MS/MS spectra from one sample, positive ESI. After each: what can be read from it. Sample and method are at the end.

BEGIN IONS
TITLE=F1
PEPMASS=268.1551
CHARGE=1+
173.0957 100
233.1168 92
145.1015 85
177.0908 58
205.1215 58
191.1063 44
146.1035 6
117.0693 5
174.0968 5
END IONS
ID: C14H22NO4+; most likely C14H18O4 as [M+NH4]+. No structure assigned.
Possible structures for C14H18O4 [M+NH4]+ (probability): COC(=O)C(C)c1ccc(CC(C)C(=O)O)cc1 (in silico): 0.20; something else: 0.80
Assigned peaks: 117.0693 C9H9+ (loss of C5H13NO4); 145.1015 C11H13+ (loss of C3H9NO4); 173.0957 C12H13O+ (loss of C2H9NO3); 177.0908 C11H13O2+ (loss of C3H9NO2); 191.1063 C12H15O2+ (loss of C2H7NO2); 205.1215 C13H17O2+ (loss of CH5NO2); 233.1168 C14H17O3+ (loss of H2O + NH3)

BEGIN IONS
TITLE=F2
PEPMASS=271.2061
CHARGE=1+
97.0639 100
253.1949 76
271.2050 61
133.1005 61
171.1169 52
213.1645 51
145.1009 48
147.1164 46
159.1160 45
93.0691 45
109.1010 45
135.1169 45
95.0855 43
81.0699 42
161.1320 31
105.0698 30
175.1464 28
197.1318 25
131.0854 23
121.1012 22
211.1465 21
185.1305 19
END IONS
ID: Ion formula C19H27O+; adduct and structure open. Class: Steroids and steroid derivatives.
Possible structures (probability): CC12CCC3C(C=CC4=CCCCC43C)C1CCC2=O as [M+H]+: 0.25; Dehydroepiandrosterone, CC12CCC3C(CC=C4CC(O)CCC43C)C1CCC2=O as [M+H-H2O]+: 0.10; CC12CCC3C(C(O)C=C4CCCCC43C)C1CCC2=O as [M+H-H2O]+: 0.04; something else: 0.61
Assigned peaks: 81.0699 C6H9+ (loss of C13H18O); 93.0691 C7H9+ (loss of C12H18O); 95.0855 C7H11+ (loss of C12H16O); 97.0639 C6H9O+ (loss of C13H18); 105.0698 C8H9+ (loss of C11H18O); 109.1010 C8H13+ (loss of C11H14O); 121.1012 C9H13+ (loss of C10H14O); 131.0854 C10H11+ (loss of C9H16O); 133.1005 C10H13+ (loss of C9H14O); 135.1169 C10H15+ (loss of C9H12O); 145.1009 C11H13+ (loss of C8H14O); 147.1164 C11H15+ (loss of C8H12O); 159.1160 C12H15+ (loss of C7H12O); 161.1320 C12H17+ (loss of C7H10O); 171.1169 C13H15+ (loss of C6H12O); 197.1318 C15H17+ (loss of C4H10O); 213.1645 C16H21+ (loss of C3H6O); 253.1949 C19H25+ (loss of H2O); 271.2050 C19H27O+ (precursor)

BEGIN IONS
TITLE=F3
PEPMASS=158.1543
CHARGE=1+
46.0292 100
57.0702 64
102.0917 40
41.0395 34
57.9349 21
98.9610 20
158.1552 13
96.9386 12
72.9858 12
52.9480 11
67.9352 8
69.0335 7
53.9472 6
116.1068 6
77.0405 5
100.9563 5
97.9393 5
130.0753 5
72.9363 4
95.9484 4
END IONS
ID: C9H20NO+; most likely C9H19NO as [M+H]+. No structure assigned.
Possible structures for C9H19NO [M+H]+ (probability): N,N-dibutylformamide, CCCCN(C=O)CCCC: 0.17; N,N-bis(2-methylpropyl)formamide, CC(C)CN(C=O)CC(C)C: 0.06; something else: 0.77
Assigned peaks: 41.0395 C3H5+ (loss of C6H15NO); 46.0292 CH4NO+ (loss of C8H16); 57.0702 C4H9+ (loss of C5H11NO); 69.0335 C4H5O+ (loss of C5H15N); 102.0917 C5H12NO+ (loss of C4H8); 116.1068 C6H14NO+ (loss of C3H6); 158.1552 C9H20NO+ (precursor)

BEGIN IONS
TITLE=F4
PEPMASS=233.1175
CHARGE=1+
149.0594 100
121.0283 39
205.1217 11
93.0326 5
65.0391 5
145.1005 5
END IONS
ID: Ion formula C14H17O3+; adduct and structure open. Class: Organooxygen compounds.
Assigned peaks: 65.0391 C5H5+ (loss of C9H12O3); 93.0326 C6H5O+ (loss of C8H12O2); 121.0283 C7H5O2+ (loss of C7H12O); 145.1005 C11H13+ (loss of C3H4O3); 149.0594 C9H9O2+ (loss of C5H8O); 205.1217 C13H17O2+ (loss of CO)

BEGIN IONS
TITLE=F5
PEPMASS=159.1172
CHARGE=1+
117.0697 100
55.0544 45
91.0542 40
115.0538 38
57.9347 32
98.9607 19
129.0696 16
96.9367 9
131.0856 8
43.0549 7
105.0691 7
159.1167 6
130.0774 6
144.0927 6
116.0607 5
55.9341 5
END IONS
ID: Ion formula C12H15+; adduct and structure open.
Assigned peaks: 43.0549 C3H7+ (loss of C9H8); 55.0544 C4H7+ (loss of C8H8); 91.0542 C7H7+ (loss of C5H8); 105.0691 C8H9+ (loss of C4H6); 115.0538 C9H7+ (loss of C3H8); 117.0697 C9H9+ (loss of C3H6); 129.0696 C10H9+ (loss of C2H6); 131.0856 C10H11+ (loss of C2H4); 159.1167 C12H15+ (precursor)

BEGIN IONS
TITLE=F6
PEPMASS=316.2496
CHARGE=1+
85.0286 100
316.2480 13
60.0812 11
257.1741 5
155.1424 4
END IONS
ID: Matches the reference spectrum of CAR 10:0: C17H33NO4, ion [M+H]+. (acylcarnitine).
Assigned peaks: 60.0812 C3H10N+; 85.0286 C4H5O2+; 155.1424 C10H19O+ (loss of C7H15NO3); 257.1741 C14H25O4+ (loss of C3H9N); 316.2480 C17H34NO4+ (precursor)

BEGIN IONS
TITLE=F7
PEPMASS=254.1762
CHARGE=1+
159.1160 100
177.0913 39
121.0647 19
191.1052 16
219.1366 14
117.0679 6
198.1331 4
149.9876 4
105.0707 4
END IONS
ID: C14H24NO3+; most likely C14H20O3 as [M+NH4]+. No structure assigned. Class: Prenol lipids.
Assigned peaks: 105.0707 C8H9+ (loss of C6H15NO3); 121.0647 C8H9O+ (loss of C6H15NO2); 159.1160 C12H15+ (loss of C2H9NO3); 177.0913 C11H13O2+ (loss of C3H11NO)

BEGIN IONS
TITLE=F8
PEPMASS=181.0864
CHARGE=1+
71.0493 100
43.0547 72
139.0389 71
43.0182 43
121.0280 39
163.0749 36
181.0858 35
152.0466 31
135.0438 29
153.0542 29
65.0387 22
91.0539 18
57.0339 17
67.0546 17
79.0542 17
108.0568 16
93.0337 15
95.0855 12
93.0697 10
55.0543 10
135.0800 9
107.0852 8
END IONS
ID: Ion formula C10H13O3+; adduct and structure open. Possibly formed in the source.
Assigned peaks: 43.0182 C2H3O+ (loss of C8H10O2); 43.0547 C3H7+ (loss of C7H6O3); 55.0543 C4H7+ (loss of C6H6O3); 57.0339 C3H5O+ (loss of C7H8O2); 65.0387 C5H5+ (loss of C5H8O3); 67.0546 C5H7+ (loss of C5H6O3); 71.0493 C4H7O+ (loss of C6H6O2); 79.0542 C6H7+ (loss of C4H6O3); 91.0539 C7H7+ (loss of C3H6O3); 93.0337 C6H5O+ (loss of C4H8O2); 93.0697 C7H9+ (loss of C3H4O3); 95.0855 C7H11+ (loss of C3H2O3); 107.0852 C8H11+ (loss of C2H2O3); 108.0568 C7H8O+•; 121.0280 C7H5O2+ (loss of C3H8O); 135.0438 C8H7O2+ (loss of C2H6O); 135.0800 C9H11O+ (loss of CH2O2); 139.0389 C7H7O3+ (loss of C3H6); 152.0466 C8H8O3+•; 153.0542 C8H9O3+ (loss of C2H4); 163.0749 C10H11O2+ (loss of H2O); 181.0858 C10H13O3+ (precursor)

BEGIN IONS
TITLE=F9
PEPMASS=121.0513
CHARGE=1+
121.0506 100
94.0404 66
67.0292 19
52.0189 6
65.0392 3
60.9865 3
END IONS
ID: [M+H]+, C5H4N4, c1ncc2nc[nH]c2n1, Purine [level 2] Regioisomers cannot be ruled out by MS2. Compound class: Organoheterocyclic compounds > Imidazopyrimidines.
Assigned peaks: 52.0189 C3H2N+ (loss of C2H3N3); 67.0292 C3H3N2+ (loss of C2H2N2); 94.0404 C4H4N3+ (loss of HCN); 121.0506 C5H5N4+ (precursor)

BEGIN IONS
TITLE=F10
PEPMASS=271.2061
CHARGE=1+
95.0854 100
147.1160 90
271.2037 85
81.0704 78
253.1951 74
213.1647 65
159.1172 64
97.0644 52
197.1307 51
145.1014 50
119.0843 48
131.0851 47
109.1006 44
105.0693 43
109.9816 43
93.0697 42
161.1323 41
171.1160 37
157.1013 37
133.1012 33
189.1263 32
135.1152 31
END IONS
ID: Ion formula C19H27O+; adduct and structure open. Class: Steroids and steroid derivatives.
Possible structures (probability): Dehydroepiandrosterone, CC12CCC3C(CC=C4CC(O)CCC43C)C1CCC2=O as [M+H-H2O]+: 0.30; CC12CCCC=C1CCC1C2=CCC2(C)C(=O)CCC12 as [M+H]+: 0.07; CC12CCC3C(C(O)C=C4CCCCC43C)C1CCC2=O as [M+H-H2O]+: 0.05; CC12CCC3C(CC=C4CCCC(O)C43C)C1CCC2=O as [M+H-H2O]+: 0.04; CC12CCC3C(CC=C4CCC(O)CC43C)C1CCC2=O as [M+H-H2O]+: 0.03; something else: 0.51
Assigned peaks: 81.0704 C6H9+ (loss of C13H18O); 93.0697 C7H9+ (loss of C12H18O); 95.0854 C7H11+ (loss of C12H16O); 97.0644 C6H9O+ (loss of C13H18); 105.0693 C8H9+ (loss of C11H18O); 109.1006 C8H13+ (loss of C11H14O); 131.0851 C10H11+ (loss of C9H16O); 133.1012 C10H13+ (loss of C9H14O); 145.1014 C11H13+ (loss of C8H14O); 147.1160 C11H15+ (loss of C8H12O); 157.1013 C12H13+ (loss of C7H14O); 159.1172 C12H15+ (loss of C7H12O); 161.1323 C12H17+ (loss of C7H10O); 171.1160 C13H15+ (loss of C6H12O); 189.1263 C13H17O+ (loss of C6H10); 253.1951 C19H25+ (loss of H2O); 271.2037 C19H27O+ (precursor)

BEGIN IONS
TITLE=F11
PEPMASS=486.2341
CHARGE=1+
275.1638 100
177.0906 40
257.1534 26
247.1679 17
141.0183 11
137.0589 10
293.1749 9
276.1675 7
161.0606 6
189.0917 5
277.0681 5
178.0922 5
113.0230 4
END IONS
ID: C23H36NO10+; most likely C23H32O10 as [M+NH4]+. No structure assigned.
Assigned peaks: 113.0230 C5H5O3+; 137.0589 C8H9O2+; 141.0183 C6H5O4+; 177.0906 C11H13O2+; 189.0917 C12H13O2+; 257.1534 C17H21O2+; 275.1638 C17H23O3+; 293.1749 C17H25O4+ (loss of C6H11NO6)

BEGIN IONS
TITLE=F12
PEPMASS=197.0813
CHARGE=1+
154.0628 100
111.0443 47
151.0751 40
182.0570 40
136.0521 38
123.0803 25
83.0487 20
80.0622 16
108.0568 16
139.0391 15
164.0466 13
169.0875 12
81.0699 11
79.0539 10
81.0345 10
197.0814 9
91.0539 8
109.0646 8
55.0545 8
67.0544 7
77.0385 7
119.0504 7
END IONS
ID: C10H13O4+; most likely C10H12O4 as [M+H]+. No structure assigned.
Possible structures for C10H12O4 [M+H]+ (probability): 2,6-dimethoxy-3,5-dimethylcyclohexa-2,5-diene-1,4-dione, COC1=C(C)C(=O)C(C)=C(OC)C1=O: 0.07; Aurantiogliocladin, COC1=C(OC)C(=O)C(C)=C(C)C1=O: 0.05; 4,5-dimethoxy-3,6-dimethylcyclohexa-3,5-diene-1,2-dione, COC1=C(C)C(=O)C(=O)C(C)=C1OC: 0.04; something else: 0.84
Assigned peaks: 55.0545 C4H7+ (loss of C6H6O4); 67.0544 C5H7+ (loss of C5H6O4); 77.0385 C6H5+ (loss of C4H8O4); 79.0539 C6H7+ (loss of C4H6O4); 81.0699 C6H9+ (loss of C4H4O4); 83.0487 C5H7O+ (loss of C5H6O3); 91.0539 C7H7+ (loss of C3H6O4); 108.0568 C7H8O+•; 109.0646 C7H9O+ (loss of C3H4O3); 111.0443 C6H7O2+ (loss of C4H6O2); 123.0803 C8H11O+ (loss of C2H2O3); 136.0521 C8H8O2+•; 139.0391 C7H7O3+ (loss of C3H6O); 151.0751 C9H11O2+ (loss of CH2O2); 154.0628 C8H10O3+•; 164.0466 C9H8O3+•; 182.0570 C9H10O4+•; 197.0814 C10H13O4+ (precursor)

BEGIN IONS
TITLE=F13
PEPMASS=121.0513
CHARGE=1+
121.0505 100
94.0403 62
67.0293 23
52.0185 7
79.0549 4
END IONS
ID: Putatively Purine (C5H4N4, [M+H]+): n1cnc2[nH]cnc2c1. Compound class: Organoheterocyclic compounds > Imidazopyrimidines.
Assigned peaks: 52.0185 C3H2N+ (loss of C2H3N3); 67.0293 C3H3N2+ (loss of C2H2N2); 94.0403 C4H4N3+ (loss of HCN); 121.0505 C5H5N4+ (precursor)

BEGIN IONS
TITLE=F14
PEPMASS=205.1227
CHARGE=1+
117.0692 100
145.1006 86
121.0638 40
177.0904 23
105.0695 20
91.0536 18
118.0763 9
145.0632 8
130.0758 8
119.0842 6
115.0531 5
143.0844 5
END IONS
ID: Ion formula C13H17O2+; adduct and structure open.
Assigned peaks: 91.0536 C7H7+ (loss of C6H10O2); 105.0695 C8H9+ (loss of C5H8O2); 115.0531 C9H7+ (loss of C4H10O2); 117.0692 C9H9+ (loss of C4H8O2); 121.0638 C8H9O+ (loss of C5H8O); 143.0844 C11H11+ (loss of C2H6O2); 145.1006 C11H13+ (loss of C2H4O2); 177.0904 C11H13O2+ (loss of C2H4)

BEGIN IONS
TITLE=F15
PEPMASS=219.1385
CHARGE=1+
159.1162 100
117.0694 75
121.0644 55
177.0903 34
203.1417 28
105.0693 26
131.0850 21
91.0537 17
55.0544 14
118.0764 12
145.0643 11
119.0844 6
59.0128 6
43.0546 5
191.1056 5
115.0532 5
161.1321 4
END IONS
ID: Ion formula C14H19O2+; adduct and structure open.
Assigned peaks: 43.0546 C3H7+ (loss of C11H12O2); 55.0544 C4H7+ (loss of C10H12O2); 59.0128 C2H3O2+ (loss of C12H16); 91.0537 C7H7+ (loss of C7H12O2); 105.0693 C8H9+ (loss of C6H10O2); 115.0532 C9H7+ (loss of C5H12O2); 117.0694 C9H9+ (loss of C5H10O2); 119.0844 C9H11+ (loss of C5H8O2); 121.0644 C8H9O+ (loss of C6H10O); 131.0850 C10H11+ (loss of C4H8O2); 145.0643 C10H9O+ (loss of C4H10O); 159.1162 C12H15+ (loss of C2H4O2); 161.1321 C12H17+ (loss of C2H2O2); 177.0903 C11H13O2+ (loss of C3H6); 191.1056 C12H15O2+ (loss of C2H4)

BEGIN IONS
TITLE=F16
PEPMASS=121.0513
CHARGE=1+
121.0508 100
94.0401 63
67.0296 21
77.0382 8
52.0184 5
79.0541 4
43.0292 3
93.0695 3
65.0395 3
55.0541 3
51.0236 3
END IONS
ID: Level 2: Purine | C5H4N4 | [M+H]+ | c1ncc2nc[nH]c2n1. Class: Organoheterocyclic compounds > Imidazopyrimidines.
Assigned peaks: 52.0184 C3H2N+ (loss of C2H3N3); 67.0296 C3H3N2+ (loss of C2H2N2); 94.0401 C4H4N3+ (loss of HCN); 121.0508 C5H5N4+ (precursor)

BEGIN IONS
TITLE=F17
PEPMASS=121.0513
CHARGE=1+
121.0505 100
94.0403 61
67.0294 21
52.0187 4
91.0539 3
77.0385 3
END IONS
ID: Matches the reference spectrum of Purine. Formula C5H4N4, ion [M+H]+, structure c1ncc2nc[nH]c2n1. No standard was run, so an isomer is possible. Belongs to Organoheterocyclic compounds / Imidazopyrimidines.
Assigned peaks: 52.0187 C3H2N+ (loss of C2H3N3); 67.0294 C3H3N2+ (loss of C2H2N2); 94.0403 C4H4N3+ (loss of HCN); 121.0505 C5H5N4+ (precursor)

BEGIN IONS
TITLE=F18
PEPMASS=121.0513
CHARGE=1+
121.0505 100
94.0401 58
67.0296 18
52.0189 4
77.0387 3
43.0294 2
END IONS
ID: [M+H]+, C5H4N4, c1ncc2nc[nH]c2n1, Purine [level 2] Regioisomers cannot be ruled out by MS2. Compound class: Organoheterocyclic compounds > Imidazopyrimidines.
Assigned peaks: 52.0189 C3H2N+ (loss of C2H3N3); 67.0296 C3H3N2+ (loss of C2H2N2); 94.0401 C4H4N3+ (loss of HCN); 121.0505 C5H5N4+ (precursor)

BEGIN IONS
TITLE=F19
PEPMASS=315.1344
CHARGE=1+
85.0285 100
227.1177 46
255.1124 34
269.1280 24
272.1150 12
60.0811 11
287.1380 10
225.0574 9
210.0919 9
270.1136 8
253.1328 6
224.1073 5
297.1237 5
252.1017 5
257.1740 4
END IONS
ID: C17H19N2O4+; most likely C17H18N2O4 as [M+H]+. No structure assigned.
Possible structures for C17H18N2O4 [M+H]+ (probability): C=CC1=C(C)C(=O)NC1=Cc1[nH]c(C=O)c(CCC(=O)O)c1C: 0.18; C=CC1=C(C)C(=Cc2[nH]c(C=O)c(CCC(=O)O)c2C)NC1=O: 0.09; something else: 0.73
Assigned peaks: 60.0811 C3H10N+; 85.0285 C4H5O2+; 210.0919 C14H12NO+ (loss of C3H7NO3); 224.1073 C15H14NO+ (loss of C2H5NO3); 227.1177 C14H15N2O+ (loss of C3H4O3); 252.1017 C16H14NO2+ (loss of CH5NO2); 253.1328 C16H17N2O+ (loss of CH2O3); 255.1124 C15H15N2O2+ (loss of C2H4O2); 269.1280 C16H17N2O2+ (loss of CH2O2); 272.1150 C15H16N2O3+•; 287.1380 C16H19N2O3+ (loss of CO); 297.1237 C17H17N2O3+ (loss of H2O)

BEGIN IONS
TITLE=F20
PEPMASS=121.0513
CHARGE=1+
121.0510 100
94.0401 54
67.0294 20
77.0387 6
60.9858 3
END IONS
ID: [M+H]+, C5H4N4, c1ncc2nc[nH]c2n1, Purine [level 2] Regioisomers cannot be ruled out by MS2. Belongs to Organoheterocyclic compounds / Imidazopyrimidines.
Assigned peaks: 67.0294 C3H3N2+ (loss of C2H2N2); 94.0401 C4H4N3+ (loss of HCN); 121.0510 C5H5N4+ (precursor)

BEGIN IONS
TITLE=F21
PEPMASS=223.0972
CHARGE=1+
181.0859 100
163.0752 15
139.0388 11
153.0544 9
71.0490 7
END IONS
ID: Ion formula C12H15O4+; adduct and structure open. Class: Fatty Acyls.
Assigned peaks: 71.0490 C4H7O+ (loss of C8H8O3); 139.0388 C7H7O3+ (loss of C5H8O); 153.0544 C8H9O3+ (loss of C4H6O); 163.0752 C10H11O2+ (loss of C2H4O2); 181.0859 C10H13O3+ (loss of C2H2O)

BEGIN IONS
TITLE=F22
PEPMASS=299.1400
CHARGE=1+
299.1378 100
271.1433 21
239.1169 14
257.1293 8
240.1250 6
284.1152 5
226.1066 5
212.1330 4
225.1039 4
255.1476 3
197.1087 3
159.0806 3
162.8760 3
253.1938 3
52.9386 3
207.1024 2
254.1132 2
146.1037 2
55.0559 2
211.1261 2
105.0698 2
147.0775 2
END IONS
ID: Ion formula C17H19N2O3+; adduct and structure open.
Assigned peaks: 105.0698 C8H9+ (loss of C9H10N2O3); 159.0806 C11H11O+ (loss of C6H8N2O2); 239.1169 C15H15N2O+ (loss of C2H4O2); 240.1250 C15H16N2O+•; 271.1433 C16H19N2O2+ (loss of CO); 284.1152 C16H16N2O3+•; 299.1378 C17H19N2O3+ (precursor)

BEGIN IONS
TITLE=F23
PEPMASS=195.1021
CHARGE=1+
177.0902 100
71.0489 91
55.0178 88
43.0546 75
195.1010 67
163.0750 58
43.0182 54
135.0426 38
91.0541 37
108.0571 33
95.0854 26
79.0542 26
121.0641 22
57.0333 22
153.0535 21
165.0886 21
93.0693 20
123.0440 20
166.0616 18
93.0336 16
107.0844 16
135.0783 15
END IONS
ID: Ion formula C11H15O3+; adduct and structure open.
Assigned peaks: 43.0182 C2H3O+ (loss of C9H12O2); 43.0546 C3H7+ (loss of C8H8O3); 55.0178 C3H3O+ (loss of C8H12O2); 57.0333 C3H5O+ (loss of C8H10O2); 71.0489 C4H7O+ (loss of C7H8O2); 79.0542 C6H7+ (loss of C5H8O3); 91.0541 C7H7+ (loss of C4H8O3); 93.0336 C6H5O+ (loss of C5H10O2); 93.0693 C7H9+ (loss of C4H6O3); 95.0854 C7H11+ (loss of C4H4O3); 108.0571 C7H8O+•; 121.0641 C8H9O+ (loss of C3H6O2); 123.0440 C7H7O2+ (loss of C4H8O); 153.0535 C8H9O3+ (loss of C3H6); 163.0750 C10H11O2+ (loss of CH4O); 166.0616 C9H10O3+•; 177.0902 C11H13O2+ (loss of H2O); 195.1010 C11H15O3+ (precursor)

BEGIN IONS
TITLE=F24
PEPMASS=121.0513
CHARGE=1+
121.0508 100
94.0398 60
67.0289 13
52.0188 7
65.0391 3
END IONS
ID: Level 2: Purine | C5H4N4 | [M+H]+ | n1cnc2[nH]cnc2c1 Stereochemistry is not determined. (Imidazopyrimidines).
Assigned peaks: 52.0188 C3H2N+ (loss of C2H3N3); 67.0289 C3H3N2+ (loss of C2H2N2); 94.0398 C4H4N3+ (loss of HCN); 121.0508 C5H5N4+ (precursor)

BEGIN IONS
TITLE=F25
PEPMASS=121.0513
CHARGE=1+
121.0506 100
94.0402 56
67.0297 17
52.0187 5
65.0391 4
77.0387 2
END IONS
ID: [M+H]+ of Purine (C5H4N4); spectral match. c1ncc2nc[nH]c2n1. Compound class: Organoheterocyclic compounds / Imidazopyrimidines.
Assigned peaks: 52.0187 C3H2N+ (loss of C2H3N3); 67.0297 C3H3N2+ (loss of C2H2N2); 94.0402 C4H4N3+ (loss of HCN); 121.0506 C5H5N4+ (precursor)

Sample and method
Organism: Homo sapiens
MS platform: 6545 Q-TOF LC/MS
Dose: 30 uL injection
Study: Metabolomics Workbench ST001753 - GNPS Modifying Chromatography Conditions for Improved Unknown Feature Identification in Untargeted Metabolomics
